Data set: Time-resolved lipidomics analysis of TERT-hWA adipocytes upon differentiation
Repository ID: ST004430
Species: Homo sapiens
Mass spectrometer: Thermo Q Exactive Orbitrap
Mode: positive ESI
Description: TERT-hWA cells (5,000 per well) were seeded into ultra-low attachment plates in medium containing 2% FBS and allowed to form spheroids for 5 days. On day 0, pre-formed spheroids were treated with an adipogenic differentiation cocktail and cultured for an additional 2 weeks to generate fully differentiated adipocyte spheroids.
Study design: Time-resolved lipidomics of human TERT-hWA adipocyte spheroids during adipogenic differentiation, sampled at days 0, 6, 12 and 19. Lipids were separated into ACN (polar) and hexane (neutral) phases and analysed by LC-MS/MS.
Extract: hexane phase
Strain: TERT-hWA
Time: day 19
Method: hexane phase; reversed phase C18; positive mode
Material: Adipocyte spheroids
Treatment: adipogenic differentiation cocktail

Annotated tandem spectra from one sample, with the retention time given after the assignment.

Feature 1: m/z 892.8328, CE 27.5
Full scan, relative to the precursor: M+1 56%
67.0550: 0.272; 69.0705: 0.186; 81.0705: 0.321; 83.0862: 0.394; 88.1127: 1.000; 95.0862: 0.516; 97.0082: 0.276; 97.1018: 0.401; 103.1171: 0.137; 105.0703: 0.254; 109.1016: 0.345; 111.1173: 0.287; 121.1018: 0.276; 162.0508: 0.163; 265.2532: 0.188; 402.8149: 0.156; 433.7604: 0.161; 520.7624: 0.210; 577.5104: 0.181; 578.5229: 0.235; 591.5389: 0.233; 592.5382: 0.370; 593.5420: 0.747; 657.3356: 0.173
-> Composition C56H110NO6+; not identified further. Observed at 1298 s.
Peak assignments: 591.5389: C38H71O4+; 577.5104: C36H67NO4+•; 265.2532: C18H33O+; 121.1018: C9H13+; 111.1173: C8H15+; 109.1016: C8H13+; 105.0703: C8H9+; 97.1018: C7H13+; 95.0862: C7H11+; 83.0862: C6H11+; 81.0705: C6H9+; 69.0705: C5H9+; 67.0550: C5H7+

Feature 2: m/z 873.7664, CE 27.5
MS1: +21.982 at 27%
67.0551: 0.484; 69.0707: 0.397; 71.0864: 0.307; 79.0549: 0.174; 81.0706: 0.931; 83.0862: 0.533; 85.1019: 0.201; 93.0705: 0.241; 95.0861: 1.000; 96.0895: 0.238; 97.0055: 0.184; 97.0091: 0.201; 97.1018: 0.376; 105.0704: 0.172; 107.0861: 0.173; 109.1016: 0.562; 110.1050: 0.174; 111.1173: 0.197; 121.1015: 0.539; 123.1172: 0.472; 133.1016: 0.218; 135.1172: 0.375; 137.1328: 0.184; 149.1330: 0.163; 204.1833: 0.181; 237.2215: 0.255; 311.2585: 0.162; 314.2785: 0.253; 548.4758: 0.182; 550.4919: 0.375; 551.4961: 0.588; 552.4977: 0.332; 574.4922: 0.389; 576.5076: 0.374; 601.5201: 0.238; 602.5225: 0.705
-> Composition C54H101N2O6+; not identified further. This ion alone may not settle the call. Observed at 1145 s.
Peak assignments: 601.5201: C39H69O4+; 311.2585: C19H35O3+; 237.2215: C16H29O+; 149.1330: C11H17+; 137.1328: C10H17+; 135.1172: C10H15+; 133.1016: C10H13+; 123.1172: C9H15+; 121.1015: C9H13+; 111.1173: C8H15+; 109.1016: C8H13+; 107.0861: C8H11+; 105.0704: C8H9+; 97.1018: C7H13+; 95.0861: C7H11+; 93.0705: C7H9+; 85.1019: C6H13+; 83.0862: C6H11+; 81.0706: C6H9+; 79.0549: C6H7+; 71.0864: C5H11+; 69.0707: C5H9+; 67.0551: C5H7+

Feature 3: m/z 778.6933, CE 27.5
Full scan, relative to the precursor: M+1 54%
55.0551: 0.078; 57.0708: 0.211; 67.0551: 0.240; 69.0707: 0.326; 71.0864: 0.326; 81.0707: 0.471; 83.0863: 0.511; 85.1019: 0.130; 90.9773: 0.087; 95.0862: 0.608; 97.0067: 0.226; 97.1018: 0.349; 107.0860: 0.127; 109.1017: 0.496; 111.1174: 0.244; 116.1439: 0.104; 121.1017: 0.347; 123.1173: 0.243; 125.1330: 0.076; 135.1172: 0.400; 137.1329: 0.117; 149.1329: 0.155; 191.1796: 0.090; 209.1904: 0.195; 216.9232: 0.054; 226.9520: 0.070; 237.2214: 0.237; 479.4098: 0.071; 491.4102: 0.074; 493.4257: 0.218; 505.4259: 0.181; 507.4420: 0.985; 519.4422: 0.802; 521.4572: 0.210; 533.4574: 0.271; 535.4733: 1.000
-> Composition C48H92NO6+; not identified further. Class: Glycerolipids. Observed at 1061 s.
Peak assignments: 535.4733: C34H63O4+; 533.4574: C34H61O4+; 521.4572: C33H61O4+; 519.4422: C33H59O4+; 507.4420: C32H59O4+; 505.4259: C32H57O4+; 493.4257: C31H57O4+; 491.4102: C31H55O4+; 479.4098: C30H55O4+; 237.2214: C16H29O+; 209.1904: C14H25O+; 191.1796: C14H23+; 149.1329: C11H17+; 137.1329: C10H17+; 135.1172: C10H15+; 125.1330: C9H17+; 123.1173: C9H15+; 121.1017: C9H13+; 111.1174: C8H15+; 109.1017: C8H13+; 107.0860: C8H11+; 97.1018: C7H13+; 95.0862: C7H11+; 85.1019: C6H13+; 83.0863: C6H11+; 81.0707: C6H9+; 71.0864: C5H11+; 69.0707: C5H9+; 67.0551: C5H7+; 57.0708: C4H9+; 55.0551: C4H7+

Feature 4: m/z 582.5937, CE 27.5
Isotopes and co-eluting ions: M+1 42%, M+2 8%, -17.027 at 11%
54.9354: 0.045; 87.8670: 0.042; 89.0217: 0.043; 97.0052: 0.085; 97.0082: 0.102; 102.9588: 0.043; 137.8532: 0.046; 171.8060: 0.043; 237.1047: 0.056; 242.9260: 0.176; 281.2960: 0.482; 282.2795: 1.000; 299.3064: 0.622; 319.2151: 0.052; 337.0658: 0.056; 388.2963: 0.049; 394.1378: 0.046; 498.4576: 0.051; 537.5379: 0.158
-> Composition C36H76N3O2+; not identified further. This ion alone may not settle the call. Observed at 782 s.
Peak assignments: 537.5379: C34H69N2O2+; 299.3064: C18H39N2O+; 282.2795: C18H36NO+; 281.2960: C18H37N2+

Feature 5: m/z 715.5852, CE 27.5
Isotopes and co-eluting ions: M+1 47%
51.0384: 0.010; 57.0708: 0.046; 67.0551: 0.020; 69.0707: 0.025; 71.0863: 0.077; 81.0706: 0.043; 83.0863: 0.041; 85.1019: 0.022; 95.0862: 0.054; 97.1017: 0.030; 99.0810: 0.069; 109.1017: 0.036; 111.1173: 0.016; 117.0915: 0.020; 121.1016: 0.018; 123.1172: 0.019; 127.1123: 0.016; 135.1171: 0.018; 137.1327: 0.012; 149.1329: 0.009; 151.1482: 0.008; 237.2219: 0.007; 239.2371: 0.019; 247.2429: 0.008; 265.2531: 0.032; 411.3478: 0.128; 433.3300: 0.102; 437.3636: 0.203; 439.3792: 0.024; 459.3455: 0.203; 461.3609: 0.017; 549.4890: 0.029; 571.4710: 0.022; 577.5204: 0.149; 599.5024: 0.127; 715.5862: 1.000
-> Likely formula C43H80O6 ([M+Na]+, ion C43H80NaO6+). Class: Glycerolipids. Observed at 980 s.
Peak assignments: 715.5862: precursor; 599.5024: C37H68NaO4+; 571.4710: C35H64NaO4+; 461.3609: C27H50NaO4+; 459.3455: C27H48NaO4+; 439.3792: C27H51O4+; 437.3636: C27H49O4+; 433.3300: C25H46NaO4+; 411.3478: C25H47O4+; 265.2531: C18H33O+; 239.2371: C16H31O+; 151.1482: C11H19+; 149.1329: C11H17+; 137.1327: C10H17+; 135.1171: C10H15+; 127.1123: C8H15O+; 123.1172: C9H15+; 121.1016: C9H13+; 117.0915: C6H13O2+; 111.1173: C8H15+; 109.1017: C8H13+; 99.0810: C6H11O+; 97.1017: C7H13+; 95.0862: C7H11+; 85.1019: C6H13+; 83.0863: C6H11+; 81.0706: C6H9+; 71.0863: C5H11+; 69.0707: C5H9+; 67.0551: C5H7+; 57.0708: C4H9+

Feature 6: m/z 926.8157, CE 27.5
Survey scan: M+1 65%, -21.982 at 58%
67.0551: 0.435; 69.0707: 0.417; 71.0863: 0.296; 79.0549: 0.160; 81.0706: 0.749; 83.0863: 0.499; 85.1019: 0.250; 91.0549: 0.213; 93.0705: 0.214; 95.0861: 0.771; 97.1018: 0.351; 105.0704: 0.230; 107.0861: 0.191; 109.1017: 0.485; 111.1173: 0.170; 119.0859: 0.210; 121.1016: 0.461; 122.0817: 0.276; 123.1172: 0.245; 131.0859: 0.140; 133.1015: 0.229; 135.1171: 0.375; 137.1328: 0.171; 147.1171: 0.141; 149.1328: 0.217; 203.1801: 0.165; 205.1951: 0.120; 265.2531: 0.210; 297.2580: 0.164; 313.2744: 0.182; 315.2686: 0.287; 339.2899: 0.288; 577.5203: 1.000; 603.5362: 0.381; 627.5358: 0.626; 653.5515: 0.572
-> Composition C59H108NO6+; not identified further. Observed at 1245 s.
Peak assignments: 653.5515: C43H73O4+; 627.5358: C41H71O4+; 603.5362: C39H71O4+; 577.5203: C37H69O4+; 339.2899: C21H39O3+; 315.2686: C22H35O+; 313.2744: C19H37O3+; 297.2580: C22H33+; 265.2531: C18H33O+; 205.1951: C15H25+; 203.1801: C15H23+; 149.1328: C11H17+; 147.1171: C11H15+; 137.1328: C10H17+; 135.1171: C10H15+; 133.1015: C10H13+; 131.0859: C10H11+; 123.1172: C9H15+; 121.1016: C9H13+; 119.0859: C9H11+; 111.1173: C8H15+; 109.1017: C8H13+; 107.0861: C8H11+; 105.0704: C8H9+; 97.1018: C7H13+; 95.0861: C7H11+; 93.0705: C7H9+; 91.0549: C7H7+; 85.1019: C6H13+; 83.0863: C6H11+; 81.0706: C6H9+; 79.0549: C6H7+; 71.0863: C5H11+; 69.0707: C5H9+; 67.0551: C5H7+

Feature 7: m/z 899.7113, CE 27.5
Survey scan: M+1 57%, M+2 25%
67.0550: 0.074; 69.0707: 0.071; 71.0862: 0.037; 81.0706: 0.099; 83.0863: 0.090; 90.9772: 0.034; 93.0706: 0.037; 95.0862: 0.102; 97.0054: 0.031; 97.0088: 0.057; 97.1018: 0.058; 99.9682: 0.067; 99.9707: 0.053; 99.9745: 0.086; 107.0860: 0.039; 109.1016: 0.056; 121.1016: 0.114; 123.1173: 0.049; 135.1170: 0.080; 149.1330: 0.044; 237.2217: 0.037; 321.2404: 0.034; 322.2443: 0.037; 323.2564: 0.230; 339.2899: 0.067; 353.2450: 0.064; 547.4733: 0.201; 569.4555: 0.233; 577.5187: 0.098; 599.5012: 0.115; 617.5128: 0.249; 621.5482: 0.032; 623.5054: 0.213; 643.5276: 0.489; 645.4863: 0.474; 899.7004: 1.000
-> Likely formula C57H96O6 ([M+Na]+, ion C57H96NaO6+). Class: Glycerolipids. Observed at 1072 s.
Peak assignments: 645.4863: C41H66NaO4+; 643.5276: C39H72NaO5+; 621.5482: C39H73O5+; 617.5128: C37H70NaO5+; 599.5012: C37H68NaO4+; 577.5187: C35H70NaO4+; 569.4555: C35H62NaO4+; 339.2899: C21H39O3+; 323.2564: C18H36NaO3+; 321.2404: C18H34NaO3+; 237.2217: C16H29O+; 149.1330: C11H17+; 135.1170: C10H15+; 123.1173: C9H15+; 121.1016: C9H13+; 109.1016: C8H13+; 107.0860: C8H11+; 97.1018: C7H13+; 95.0862: C7H11+; 93.0706: C7H9+; 83.0863: C6H11+; 81.0706: C6H9+; 71.0862: C5H11+; 69.0707: C5H9+; 67.0550: C5H7+

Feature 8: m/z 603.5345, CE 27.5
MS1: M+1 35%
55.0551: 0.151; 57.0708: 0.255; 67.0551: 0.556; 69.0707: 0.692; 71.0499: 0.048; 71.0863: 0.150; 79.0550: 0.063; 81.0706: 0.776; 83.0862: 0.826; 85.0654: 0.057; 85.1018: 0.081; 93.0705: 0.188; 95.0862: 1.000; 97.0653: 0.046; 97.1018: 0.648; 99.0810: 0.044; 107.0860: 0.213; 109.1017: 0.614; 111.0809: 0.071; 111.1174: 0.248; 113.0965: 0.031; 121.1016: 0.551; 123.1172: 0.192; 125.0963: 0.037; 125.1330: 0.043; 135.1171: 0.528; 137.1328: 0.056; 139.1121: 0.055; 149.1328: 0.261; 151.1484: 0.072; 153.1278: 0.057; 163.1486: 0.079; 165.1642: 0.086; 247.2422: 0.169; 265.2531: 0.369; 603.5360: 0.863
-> Composition C39H71O4+; not identified further. Class: Glycerolipids. Observed at 1282 s.
Peak assignments: 603.5360: precursor; 265.2531: C18H33O+; 247.2422: C18H31+; 165.1642: C12H21+; 163.1486: C12H19+; 153.1278: C10H17O+; 151.1484: C11H19+; 149.1328: C11H17+; 139.1121: C9H15O+; 137.1328: C10H17+; 135.1171: C10H15+; 125.1330: C9H17+; 123.1172: C9H15+; 121.1016: C9H13+; 111.1174: C8H15+; 111.0809: C7H11O+; 109.1017: C8H13+; 107.0860: C8H11+; 99.0810: C6H11O+; 97.1018: C7H13+; 97.0653: C6H9O+; 95.0862: C7H11+; 93.0705: C7H9+; 85.1018: C6H13+; 85.0654: C5H9O+; 83.0862: C6H11+; 81.0706: C6H9+; 79.0550: C6H7+; 71.0863: C5H11+; 71.0499: C4H7O+; 69.0707: C5H9+; 67.0551: C5H7+; 57.0708: C4H9+; 55.0551: C4H7+

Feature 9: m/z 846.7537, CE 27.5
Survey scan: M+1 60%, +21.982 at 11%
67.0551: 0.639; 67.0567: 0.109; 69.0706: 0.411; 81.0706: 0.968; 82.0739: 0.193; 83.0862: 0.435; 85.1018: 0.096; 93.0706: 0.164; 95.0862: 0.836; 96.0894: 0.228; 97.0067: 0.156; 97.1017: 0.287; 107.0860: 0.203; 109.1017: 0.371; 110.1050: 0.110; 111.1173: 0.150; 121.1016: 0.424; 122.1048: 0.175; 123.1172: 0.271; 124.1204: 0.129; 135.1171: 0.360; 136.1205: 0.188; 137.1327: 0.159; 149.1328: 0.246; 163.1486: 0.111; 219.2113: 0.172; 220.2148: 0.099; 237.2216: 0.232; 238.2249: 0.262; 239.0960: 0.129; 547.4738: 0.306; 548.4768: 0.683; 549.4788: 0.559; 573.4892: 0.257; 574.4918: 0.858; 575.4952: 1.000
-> Composition C53H100NO6+; not identified further. Observed at 1090 s.
Peak assignments: 575.4952: C36H65NO4+•; 573.4892: C37H65O4+; 549.4788: C34H63NO4+•; 547.4738: C35H63O4+; 237.2216: C16H29O+; 219.2113: C16H27+; 163.1486: C12H19+; 149.1328: C11H17+; 137.1327: C10H17+; 135.1171: C10H15+; 123.1172: C9H15+; 121.1016: C9H13+; 111.1173: C8H15+; 109.1017: C8H13+; 107.0860: C8H11+; 97.1017: C7H13+; 95.0862: C7H11+; 93.0706: C7H9+; 85.1018: C6H13+; 83.0862: C6H11+; 81.0706: C6H9+; 69.0706: C5H9+; 67.0551: C5H7+

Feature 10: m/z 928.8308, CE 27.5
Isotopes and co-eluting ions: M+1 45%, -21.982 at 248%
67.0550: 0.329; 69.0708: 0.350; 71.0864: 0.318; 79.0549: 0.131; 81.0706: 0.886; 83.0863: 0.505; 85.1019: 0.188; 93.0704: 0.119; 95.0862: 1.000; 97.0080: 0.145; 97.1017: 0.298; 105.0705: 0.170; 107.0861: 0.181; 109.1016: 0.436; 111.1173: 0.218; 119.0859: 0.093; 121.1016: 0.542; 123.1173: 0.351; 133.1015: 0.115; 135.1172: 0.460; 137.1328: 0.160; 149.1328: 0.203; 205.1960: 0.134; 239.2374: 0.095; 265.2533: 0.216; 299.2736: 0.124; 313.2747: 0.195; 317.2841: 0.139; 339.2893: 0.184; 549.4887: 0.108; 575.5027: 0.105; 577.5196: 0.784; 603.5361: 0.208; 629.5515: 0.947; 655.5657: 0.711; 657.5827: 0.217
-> Likely formula C59H106O6 ([M+NH4]+, ion C59H110NO6+). Class: Glycerolipids. Observed at 1296 s.
Peak assignments: 657.5827: C43H77O4+; 629.5515: C41H73O4+; 603.5361: C39H71O4+; 577.5196: C37H69O4+; 549.4887: C35H65O4+; 317.2841: C22H37O+; 313.2747: C19H37O3+; 299.2736: C22H35+; 265.2533: C18H33O+; 239.2374: C16H31O+; 205.1960: C15H25+; 149.1328: C11H17+; 137.1328: C10H17+; 135.1172: C10H15+; 133.1015: C10H13+; 123.1173: C9H15+; 121.1016: C9H13+; 119.0859: C9H11+; 111.1173: C8H15+; 109.1016: C8H13+; 107.0861: C8H11+; 105.0705: C8H9+; 97.1017: C7H13+; 95.0862: C7H11+; 93.0704: C7H9+; 85.1019: C6H13+; 83.0863: C6H11+; 81.0706: C6H9+; 79.0549: C6H7+; 71.0864: C5H11+; 69.0708: C5H9+; 67.0550: C5H7+

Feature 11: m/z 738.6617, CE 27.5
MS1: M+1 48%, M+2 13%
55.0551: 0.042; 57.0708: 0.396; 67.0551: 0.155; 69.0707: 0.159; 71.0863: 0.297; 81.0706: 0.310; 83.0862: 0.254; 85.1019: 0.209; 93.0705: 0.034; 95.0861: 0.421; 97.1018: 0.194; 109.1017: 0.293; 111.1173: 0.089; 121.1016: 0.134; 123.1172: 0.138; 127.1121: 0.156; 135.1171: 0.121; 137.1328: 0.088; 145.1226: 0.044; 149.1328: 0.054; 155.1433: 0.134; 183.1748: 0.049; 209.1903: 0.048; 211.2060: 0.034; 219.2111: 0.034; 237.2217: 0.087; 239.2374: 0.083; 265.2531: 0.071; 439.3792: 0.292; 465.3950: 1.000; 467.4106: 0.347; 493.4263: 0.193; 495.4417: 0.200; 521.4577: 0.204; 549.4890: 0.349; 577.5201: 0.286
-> triacylglycerol; TG 42:1; C45H84O6; [M+NH4]+. Only the total of carbons and double bonds is known. Observed at 1036 s.
Peak assignments: 577.5201: C37H69O4+; 549.4890: C35H65O4+; 521.4577: C33H61O4+; 495.4417: C31H59O4+; 493.4263: C31H57O4+; 467.4106: C29H55O4+; 465.3950: C29H53O4+; 439.3792: C27H51O4+; 265.2531: C18H33O+; 239.2374: C16H31O+; 237.2217: C16H29O+; 209.1903: C14H25O+; 183.1748: C12H23O+; 155.1433: C10H19O+; 149.1328: C11H17+; 145.1226: C8H17O2+; 137.1328: C10H17+; 135.1171: C10H15+; 127.1121: C8H15O+; 123.1172: C9H15+; 121.1016: C9H13+; 111.1173: C8H15+; 109.1017: C8H13+; 97.1018: C7H13+; 95.0861: C7H11+; 85.1019: C6H13+; 83.0862: C6H11+; 81.0706: C6H9+; 71.0863: C5H11+; 69.0707: C5H9+; 67.0551: C5H7+; 57.0708: C4H9+; 55.0551: C4H7+

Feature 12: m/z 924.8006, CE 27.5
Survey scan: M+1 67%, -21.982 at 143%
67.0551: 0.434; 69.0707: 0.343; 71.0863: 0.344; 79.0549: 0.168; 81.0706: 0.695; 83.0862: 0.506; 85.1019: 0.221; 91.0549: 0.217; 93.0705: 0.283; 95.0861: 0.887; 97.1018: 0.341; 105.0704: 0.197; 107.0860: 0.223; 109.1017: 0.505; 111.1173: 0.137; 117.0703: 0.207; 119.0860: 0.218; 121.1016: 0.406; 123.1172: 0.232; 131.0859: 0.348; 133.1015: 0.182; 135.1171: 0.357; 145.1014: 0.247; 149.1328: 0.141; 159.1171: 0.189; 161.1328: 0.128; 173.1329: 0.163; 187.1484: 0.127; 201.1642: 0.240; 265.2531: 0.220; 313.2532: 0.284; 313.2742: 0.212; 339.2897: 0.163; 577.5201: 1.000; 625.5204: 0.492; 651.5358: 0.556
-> Likely formula C59H102O6 ([M+NH4]+, ion C59H106NO6+). Observed at 1208 s.
Peak assignments: 651.5358: C43H71O4+; 625.5204: C41H69O4+; 577.5201: C37H69O4+; 339.2897: C21H39O3+; 313.2742: C19H37O3+; 313.2532: C22H33O+; 265.2531: C18H33O+; 201.1642: C15H21+; 187.1484: C14H19+; 173.1329: C13H17+; 161.1328: C12H17+; 159.1171: C12H15+; 149.1328: C11H17+; 145.1014: C11H13+; 135.1171: C10H15+; 133.1015: C10H13+; 131.0859: C10H11+; 123.1172: C9H15+; 121.1016: C9H13+; 119.0860: C9H11+; 117.0703: C9H9+; 111.1173: C8H15+; 109.1017: C8H13+; 107.0860: C8H11+; 105.0704: C8H9+; 97.1018: C7H13+; 95.0861: C7H11+; 93.0705: C7H9+; 91.0549: C7H7+; 85.1019: C6H13+; 83.0862: C6H11+; 81.0706: C6H9+; 79.0549: C6H7+; 71.0863: C5H11+; 69.0707: C5H9+; 67.0551: C5H7+
